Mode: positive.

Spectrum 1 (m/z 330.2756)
+++, >25%: [86.0971 [C5H12N+], 116.1074 [C6H14NO+], 133.1338 [C6H17N2O+ (loss of C11H19NO2)], 170.1543 [C10H20NO+ (loss of C7H16N2O2)]]
++, 5-25%: [70.0660 [C4H8N+], 72.0816 [C4H10N+], 84.0815 [C5H10N+], 98.0970 [C6H12N+], 114.0667 [C4H8N3O+], 115.1235 [C6H15N2+], 116.0711 [C5H10NO2+], 120.0812 [C8H10N+], 121.0846, 123.0796 [C6H9N3+•], 124.0832, 198.1493 [C11H20NO2+ (loss of C6H16N2O)], 330.2759 [C17H36N3O3+ (precursor)]]
+, <5%: [84.0451 [C4H6NO+], 110.0718 [C5H8N3+], 130.0867, 148.0759, 230.1389, 246.2182, 312.2654]
ID: Likely formula C17H35N3O3 ([M+H]+, ion C17H36N3O3+). Likely class: Carboxylic acids and derivatives. Confidence 0.95. RT = 9.3 min

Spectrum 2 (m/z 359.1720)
+++, >25%: [177.0661 [C9H9N2O2+ (loss of C9H14N2O2)], 194.0928 [C9H12N3O2+ (loss of C9H11NO2)], 296.1396 [C17H18N3O2+ (loss of CH5NO2)], 342.1452 [C18H20N3O4+ (loss of NH3)]]
++, 5-25%: [70.0659 [C4H8N+], 84.0815 [C5H10N+], 86.0971 [C5H12N+], 116.0710 [C5H10NO2+], 120.0811 [C8H10N+], 132.0811 [C9H10N+], 149.0712 [C8H9N2O+], 166.0978 [C8H12N3O+ (loss of C10H11NO3)], 187.0870 [C11H11N2O+ (loss of C7H12N2O3)], 195.0769 [C9H11N2O3+ (loss of C9H12N2O)], 200.1399 [C9H18N3O2+ (loss of C9H5NO2)], 205.0850, 216.1134 [C12H14N3O+ (loss of C6H9NO3)], 324.1348 [C18H18N3O3+ (loss of H2O + NH3)]]
+, <5%: [114.0667, 123.0920, 143.1181, 151.0867 [C8H11N2O+], 167.0818, 183.1132, 213.1239 [C10H17N2O3+ (loss of C8H6N2O)], 278.1295, 297.1440]
ID: Ion formula probably C18H23N4O4+. Confidence 0.63. RT = 9.3 min

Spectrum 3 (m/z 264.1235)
+++, >25%: [264.1232 [C14H18NO4+ (precursor)]]
++, 5-25%: [218.1178 [C13H16NO2+ (loss of CH2O2)]]
+, <5%: [70.0660 [C4H8N+ (loss of C10H10O4)], 72.0816 [C4H10N+ (loss of C10H8O4)], 84.0815 [C5H10N+ (loss of C9H8O4)], 86.0972 [C5H12N+ (loss of C9H6O4)], 110.0719, 116.0711 [C5H10NO2+ (loss of C9H8O2)], 117.0747, 120.0812 [C8H10N+ (loss of C6H8O4)], 121.0847, 122.0717, 130.0867, 162.0551 [C9H8NO2+ (loss of C5H10O2)], 175.0631, 176.0703, 218.0563, 218.0818 [C12H12NO3+ (loss of C2H6O)], 219.1215, 246.0510, 247.0738]
ID: Likely formula C14H17NO4 ([M+H]+, ion C14H18NO4+). Confidence 0.84. RT = 9.3 min

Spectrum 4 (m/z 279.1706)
+++, >25%: [86.0971 [C5H12N+ (loss of C10H11NO3)], 120.0812 [C8H10N+ (loss of C7H13NO3)]]
++, 5-25%: [149.0236, 166.0865 [C9H12NO2+ (loss of C6H11NO)]]
+, <5%: [84.0815 [C5H10N+ (loss of C10H13NO3)]]
ID: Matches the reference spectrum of H-Leu-Phe-OH. Formula C15H22N2O3, ion [M+H]+, structure C(N)(CC(C)C)C(=O)NC(Cc1ccccc1)C(=O)O. Could also be H-Phe-Leu-OH (CC(C)CC(NC(=O)C(N)Cc1ccccc1)C(=O)O). Class: Carboxylic acids and derivatives. RT = 9.3 min

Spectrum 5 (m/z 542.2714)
+++, >25%: [70.0660 [C4H8N+], 86.0971 [C5H12N+], 156.0771 [C6H10N3O2+], 187.1446 [C9H19N2O2+], 221.1288 [C12H17N2O2+], 251.1395 [C13H19N2O3+], 265.1552 [C14H21N2O3+], 279.1354 [C14H19N2O4+], 279.1711 [C15H23N2O3+], 293.1501 [C15H21N2O4+], 295.1659 [C15H23N2O4+], 313.1764 [C15H25N2O5+]]
++, 5-25%: [84.0815 [C5H10N+], 110.0718 [C5H8N3+], 116.0711 [C5H10NO2+], 120.0811 [C8H10N+], 166.0864 [C9H12NO2+], 169.1339 [C9H17N2O+], 184.0608 [C8H10NO4+], 200.0921 [C9H14NO4+], 211.1447 [C11H19N2O2+], 218.1027 [C9H16NO5+], 249.1239 [C13H17N2O3+], 253.1550 [C13H21N2O3+], 261.1241 [C14H17N2O3+], 269.1502 [C13H21N2O4+], 297.1454 [C14H21N2O5+], 331.1871 [C15H27N2O6+]]
ID: Likely formula C25H39N3O10 ([M+H]+, ion C25H40N3O10+). Confidence 0.92. RT = 9.2 min.
Ranked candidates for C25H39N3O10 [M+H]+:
- CC(C)CC(NC(=O)C(NCC(=O)C(O)C(O)C(O)CO)C(C)O)C(=O)NC(Cc1ccccc1)C(=O)O (in silico) 0.16
- CCC(C)C(NC(=O)C(NCC(=O)C(O)C(O)C(O)CO)C(C)O)C(=O)NC(Cc1ccccc1)C(=O)O (in silico) 0.03
- other 0.81

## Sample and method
Source: Mus musculus
Instrument: Q-Exactive
Preparation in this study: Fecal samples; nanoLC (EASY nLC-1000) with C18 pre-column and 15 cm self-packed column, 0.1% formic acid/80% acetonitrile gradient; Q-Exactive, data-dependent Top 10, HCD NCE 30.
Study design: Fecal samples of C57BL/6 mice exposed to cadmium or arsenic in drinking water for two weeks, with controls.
Time: 2 weeks exposure
Method: nanoLC Q-Exactive positive DDA
Material: feces
Strain: C57BL/6
Medium: drinking water
Title: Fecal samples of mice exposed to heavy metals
